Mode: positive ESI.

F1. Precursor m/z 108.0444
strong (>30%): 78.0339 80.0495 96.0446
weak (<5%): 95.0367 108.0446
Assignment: Likely formula C6H5NO ([M+H]+, ion C6H6NO+).
Fragment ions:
  78.0339: C5H4N+ loss of CH2O
  80.0495: C5H6N+ loss of CO
  108.0446: C6H6NO+ (precursor)
Structure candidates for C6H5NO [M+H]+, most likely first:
  Pyridine-3-carbaldehyde, O=Cc1cccnc1 0.41
  Pyridine-4-carbaldehyde, O=Cc1ccncc1 0.22
  Pyridine-2-carbaldehyde, O=Cc1ccccn1 0.21
  other 0.16

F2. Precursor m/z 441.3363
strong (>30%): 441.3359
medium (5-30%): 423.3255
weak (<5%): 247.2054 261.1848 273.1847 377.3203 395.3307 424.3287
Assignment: Composition C29H45O3+; not identified further.
Fragment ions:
  247.2054: C17H27O+
  261.1848: C17H25O2+
  273.1847: C18H25O2+
  377.3203: C28H41+ loss of CH2O2 + H2O
  395.3307: C28H43O+ loss of CH2O2
  423.3255: C29H43O2+ loss of H2O
  441.3359: C29H45O3+ (precursor)
